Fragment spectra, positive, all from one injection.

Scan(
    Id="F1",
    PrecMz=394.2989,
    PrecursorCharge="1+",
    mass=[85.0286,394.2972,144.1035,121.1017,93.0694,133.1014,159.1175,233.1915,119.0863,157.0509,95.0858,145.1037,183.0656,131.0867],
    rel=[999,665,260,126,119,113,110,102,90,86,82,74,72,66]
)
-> Lipid: CAR 16:3 (C23H39NO4, [M+H]+). Retention 5.8 min.
Peak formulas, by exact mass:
  m/z 394.2972 C23H40NO4+ (precursor)
  m/z 233.1915 C16H25O+
  m/z 183.0656 C9H11O4+
  m/z 159.1175 C12H15+
  m/z 157.0509 C7H9O4+
  m/z 144.1035 C7H14NO2+
  m/z 133.1014 C10H13+
  m/z 131.0867 C10H11+
  m/z 121.1017 C9H13+
  m/z 119.0863 C9H11+
  m/z 95.0858 C7H11+
  m/z 85.0286 C4H5O2+

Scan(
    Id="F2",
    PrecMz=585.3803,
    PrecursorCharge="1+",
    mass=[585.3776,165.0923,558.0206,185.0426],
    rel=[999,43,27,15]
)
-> Likely formula C33H54O7 ([M+Na]+, ion C33H54NaO7+). Likely class: Steroids and steroid derivatives. This ion alone may not settle the call. Retention 7.3 min.
Peak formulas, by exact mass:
  m/z 585.3776 C33H54NaO7+ (precursor)
  m/z 185.0426 C6H10NaO5+
  m/z 165.0923 C10H13O2+

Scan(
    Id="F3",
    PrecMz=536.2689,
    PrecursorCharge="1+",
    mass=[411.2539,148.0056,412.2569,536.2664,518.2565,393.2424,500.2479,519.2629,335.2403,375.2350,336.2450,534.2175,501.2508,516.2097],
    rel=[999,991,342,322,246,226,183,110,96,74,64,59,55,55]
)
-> Ion formula C26H43NNaO7S+; adduct and structure open. Likely class: Steroids and steroid derivatives. Retention 4.1 min.
Peak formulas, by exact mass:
  m/z 536.2664 C26H43NNaO7S+ (precursor)
  m/z 518.2565 C26H41NNaO6S+ (H2O lost)
  m/z 411.2539 C24H36NaO4+
  m/z 148.0056 C2H7NNaO3S+

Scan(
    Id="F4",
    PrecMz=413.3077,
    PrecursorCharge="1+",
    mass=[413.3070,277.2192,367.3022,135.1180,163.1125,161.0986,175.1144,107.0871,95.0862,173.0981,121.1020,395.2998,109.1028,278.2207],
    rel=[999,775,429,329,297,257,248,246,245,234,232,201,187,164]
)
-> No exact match. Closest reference: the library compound, CC(CCC(=O)O)C1CCC2C3=CC=C4CC(=O)CCC4(C)C3CCC21C ([M+H]+ 371.2581), shifted by +42.0470 (+C3H6). So [M+H]+ of C27H40O3. The scaffold is a hypothesis. Retention 7.5 min.
Peak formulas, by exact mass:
  m/z 413.3070 C27H41O3+ (precursor)
  m/z 395.2998 C27H39O2+ (H2O lost)
  m/z 277.2192 C18H29O2+
  m/z 175.1144 C12H15O+
  m/z 173.0981 C12H13O+
  m/z 163.1125 C11H15O+
  m/z 135.1180 C10H15+
  m/z 121.1020 C9H13+
  m/z 107.0871 C8H11+
  m/z 95.0862 C7H11+

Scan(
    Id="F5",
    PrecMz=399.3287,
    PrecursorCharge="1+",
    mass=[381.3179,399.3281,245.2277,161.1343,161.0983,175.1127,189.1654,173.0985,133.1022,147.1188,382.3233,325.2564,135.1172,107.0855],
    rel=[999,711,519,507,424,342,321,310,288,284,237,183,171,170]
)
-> Ion formula C27H43O2+; adduct and structure open. Likely class: Steroids and steroid derivatives. Retention 7.8 min.
Peak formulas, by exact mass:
  m/z 399.3281 C27H43O2+ (precursor)
  m/z 381.3179 C27H41O+ (H2O lost)
  m/z 325.2564 C23H33O+ (C4H10O lost)
  m/z 245.2277 C18H29+
  m/z 189.1654 C14H21+
  m/z 175.1127 C12H15O+
  m/z 173.0985 C12H13O+
  m/z 161.1343 C12H17+
  m/z 161.0983 C11H13O+
  m/z 147.1188 C11H15+
  m/z 135.1172 C10H15+
  m/z 133.1022 C10H13+
  m/z 107.0855 C8H11+

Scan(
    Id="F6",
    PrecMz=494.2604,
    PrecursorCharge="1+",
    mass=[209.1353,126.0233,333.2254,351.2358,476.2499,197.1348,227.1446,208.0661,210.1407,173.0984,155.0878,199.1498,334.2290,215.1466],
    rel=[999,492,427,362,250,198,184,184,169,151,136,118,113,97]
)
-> Ion formula C26H40NO6S+; adduct and structure open. Likely class: Steroids and steroid derivatives. Retention 4.4 min.
Peak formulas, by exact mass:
  m/z 476.2499 C26H38NO5S+ (H2O lost)
  m/z 227.1446 C16H19O+
  m/z 209.1353 C16H17+
  m/z 208.0661 C7H14NO4S+
  m/z 199.1498 C15H19+
  m/z 197.1348 C15H17+
  m/z 173.0984 C12H13O+
  m/z 155.0878 C12H11+
  m/z 126.0233 C2H8NO3S+
Chance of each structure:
  CC(CCC(=O)NCCS(=O)(=O)O)C1CCC2C3C(O)CC4=CC(=O)CCC4(C)C3CC(O)C12C as [M+H-H2O]+ (in silico) (12%)
  CC(CCC(=O)NCCS(=O)(=O)O)C1CCC2C3C=CC4=CC(=O)CCC4(C)C3CC(O)C12C as [M+H]+ (in silico) (9%)
  none of these (79%)

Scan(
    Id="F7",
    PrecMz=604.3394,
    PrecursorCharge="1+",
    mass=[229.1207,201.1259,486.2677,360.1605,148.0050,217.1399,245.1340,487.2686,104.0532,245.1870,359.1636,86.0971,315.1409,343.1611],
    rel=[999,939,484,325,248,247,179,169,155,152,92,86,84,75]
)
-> Likely formula C27H49N5O8S ([M+H]+, ion C27H50N5O8S+). Likely class: Carboxylic acids and derivatives. Retention 4.0 min.
Peak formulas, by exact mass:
  m/z 486.2677 C23H40N3O6S+
  m/z 360.1605 C15H26N3O5S+
  m/z 359.1636 C11H27N4O7S+
  m/z 343.1611 C17H27O5S+
  m/z 245.1870 C12H25N2O3+
  m/z 229.1207 C10H17N2O4+
  m/z 217.1399 C10H21N2OS+
  m/z 201.1259 C9H17N2O3+
  m/z 104.0532 C4H10NS+
  m/z 86.0971 C5H12N+

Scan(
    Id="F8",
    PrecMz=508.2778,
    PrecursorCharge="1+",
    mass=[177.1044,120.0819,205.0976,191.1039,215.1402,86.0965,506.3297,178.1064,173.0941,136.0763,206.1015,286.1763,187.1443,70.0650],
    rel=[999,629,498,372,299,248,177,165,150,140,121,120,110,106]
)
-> Likely formula C24H37N5O7 ([M+H]+, ion C24H38N5O7+). Retention 3.3 min.
Peak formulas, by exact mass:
  m/z 286.1763 C8H24N5O6+
  m/z 215.1402 C10H19N2O3+
  m/z 191.1039 C7H15N2O4+
  m/z 177.1044 C10H13N2O+
  m/z 173.0941 C7H13N2O3+
  m/z 136.0763 C8H10NO+
  m/z 120.0819 C8H10N+
  m/z 86.0965 C5H12N+
  m/z 70.0650 C4H8N+

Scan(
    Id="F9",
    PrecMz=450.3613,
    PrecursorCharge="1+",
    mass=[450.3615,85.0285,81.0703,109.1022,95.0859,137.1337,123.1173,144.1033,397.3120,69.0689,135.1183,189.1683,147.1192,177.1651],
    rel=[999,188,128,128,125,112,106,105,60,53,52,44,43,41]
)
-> acylcarnitine; CAR 20:3; C27H47NO4; [M+H]+. Double-bond position and branching are not determined. Retention 6.5 min.
Peak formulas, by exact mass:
  m/z 450.3615 C27H48NO4+ (precursor)
  m/z 397.3120 C27H41O2+ (2 H2O + NH3 lost)
  m/z 177.1651 C13H21+
  m/z 144.1033 C7H14NO2+
  m/z 137.1337 C10H17+
  m/z 135.1183 C10H15+
  m/z 123.1173 C9H15+
  m/z 109.1022 C8H13+
  m/z 95.0859 C7H11+
  m/z 85.0285 C4H5O2+
  m/z 81.0703 C6H9+

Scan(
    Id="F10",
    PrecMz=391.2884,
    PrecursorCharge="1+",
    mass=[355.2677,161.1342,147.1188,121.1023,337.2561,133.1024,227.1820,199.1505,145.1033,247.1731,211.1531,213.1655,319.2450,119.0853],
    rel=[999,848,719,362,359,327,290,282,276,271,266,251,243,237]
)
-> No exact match. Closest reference: a known compound, COC(=O)CCC(C)C1CC(O)C2C3C(O)CC4CC(O)CCC4(C)C3CCC12C ([M+H-H2O]+ 405.2999), shifted by -14.0157 (-CH2). Ion formula C24H39O4+. The link is tentative. Retention 4.8 min.
Peak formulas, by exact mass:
  m/z 355.2677 C24H35O2+ (2 H2O lost)
  m/z 337.2561 C24H33O+ (3 H2O lost)
  m/z 319.2450 C24H31+ (H8O4 lost)
  m/z 227.1820 C17H23+
  m/z 213.1655 C16H21+
  m/z 199.1505 C15H19+
  m/z 161.1342 C12H17+
  m/z 147.1188 C11H15+
  m/z 145.1033 C11H13+
  m/z 133.1024 C10H13+
  m/z 121.1023 C9H13+

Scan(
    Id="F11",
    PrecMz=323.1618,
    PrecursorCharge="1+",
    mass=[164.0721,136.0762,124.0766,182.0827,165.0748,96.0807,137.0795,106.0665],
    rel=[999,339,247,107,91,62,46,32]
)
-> Ion formula C16H23N2O5+; adduct and structure open. Retention 3.2 min.
Peak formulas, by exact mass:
  m/z 182.0827 C9H12NO3+
  m/z 164.0721 C9H10NO2+
  m/z 136.0762 C8H10NO+
  m/z 124.0766 C7H10NO+
  m/z 96.0807 C6H10N+

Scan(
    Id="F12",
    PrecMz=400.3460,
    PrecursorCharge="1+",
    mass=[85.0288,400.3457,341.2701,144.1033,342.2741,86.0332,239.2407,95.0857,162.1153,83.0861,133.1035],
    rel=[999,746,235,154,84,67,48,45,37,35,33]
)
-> CAR 16:0, C23H45NO4, [M+H]+; acylcarnitine by its class-specific fragments. The spectrum gives chain length, not branching or attachment site. Retention 6.5 min.
Peak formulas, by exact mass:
  m/z 400.3457 C23H46NO4+ (precursor)
  m/z 341.2701 C20H37O4+ (C3H9N lost)
  m/z 144.1033 C7H14NO2+
  m/z 95.0857 C7H11+
  m/z 85.0288 C4H5O2+

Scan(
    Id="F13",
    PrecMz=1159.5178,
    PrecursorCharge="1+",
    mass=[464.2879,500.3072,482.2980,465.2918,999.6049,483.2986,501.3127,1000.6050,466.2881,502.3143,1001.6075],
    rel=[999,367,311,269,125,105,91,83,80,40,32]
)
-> Level 4: . Retention 4.3 min.

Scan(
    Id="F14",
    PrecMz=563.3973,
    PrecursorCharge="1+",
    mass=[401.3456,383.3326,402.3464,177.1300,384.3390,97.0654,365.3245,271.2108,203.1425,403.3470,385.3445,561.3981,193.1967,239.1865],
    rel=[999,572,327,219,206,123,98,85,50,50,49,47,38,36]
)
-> Likely formula C33H54O7 ([M+H]+, ion C33H55O7+). Likely class: Steroids and steroid derivatives. Retention 7.3 min.
Peak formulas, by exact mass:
  m/z 401.3456 C27H45O2+
  m/z 383.3326 C27H43O+
  m/z 365.3245 C27H41+
  m/z 177.1300 C12H17O+
  m/z 97.0654 C6H9O+

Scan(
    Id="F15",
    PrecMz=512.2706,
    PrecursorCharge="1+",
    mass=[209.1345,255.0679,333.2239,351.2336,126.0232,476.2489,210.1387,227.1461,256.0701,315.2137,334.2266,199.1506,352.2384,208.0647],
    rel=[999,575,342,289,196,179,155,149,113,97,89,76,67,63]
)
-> Likely formula C26H41NO7S ([M+H]+, ion C26H42NO7S+). Likely class: Steroids and steroid derivatives. Retention 3.9 min.
Peak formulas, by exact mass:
  m/z 476.2489 C26H38NO5S+ (2 H2O lost)
  m/z 351.2336 C24H31O2+
  m/z 333.2239 C24H29O+
  m/z 315.2137 C24H27+
  m/z 255.0679 C15H11O4+
  m/z 227.1461 C16H19O+
  m/z 209.1345 C16H17+
  m/z 208.0647 C7H14NO4S+
  m/z 199.1506 C15H19+
  m/z 126.0232 C2H8NO3S+
Chance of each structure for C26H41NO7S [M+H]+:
  CC(CCC(=O)NCCS(=O)(=O)O)C1CCC2C3C(O)CC4=CC(=O)CCC4(C)C3CC(O)C12C (in silico) (11%)
  none of these (89%)

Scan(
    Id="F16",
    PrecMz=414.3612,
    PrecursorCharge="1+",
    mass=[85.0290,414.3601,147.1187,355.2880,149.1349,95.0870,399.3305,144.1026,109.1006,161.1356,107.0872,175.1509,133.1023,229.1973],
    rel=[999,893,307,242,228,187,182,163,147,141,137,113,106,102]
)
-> Level 3: CAR 17:0 | C24H47NO4 | [M+H]+. Branching and the place of the chain on the backbone are not determined. Retention 6.8 min.
Peak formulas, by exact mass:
  m/z 414.3601 C24H48NO4+ (precursor)
  m/z 355.2880 C21H39O4+ (C3H9N lost)
  m/z 147.1187 C11H15+
  m/z 144.1026 C7H14NO2+
  m/z 133.1023 C10H13+
  m/z 107.0872 C8H11+
  m/z 95.0870 C7H11+
  m/z 85.0290 C4H5O2+

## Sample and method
Organism: Acinonyx jubatus
Mass spectrometer: maXis
Sample metadata: material: feces; health: healthy
Dataset: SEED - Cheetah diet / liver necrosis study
Keywords: cheetah, liver, diet, food, fecal
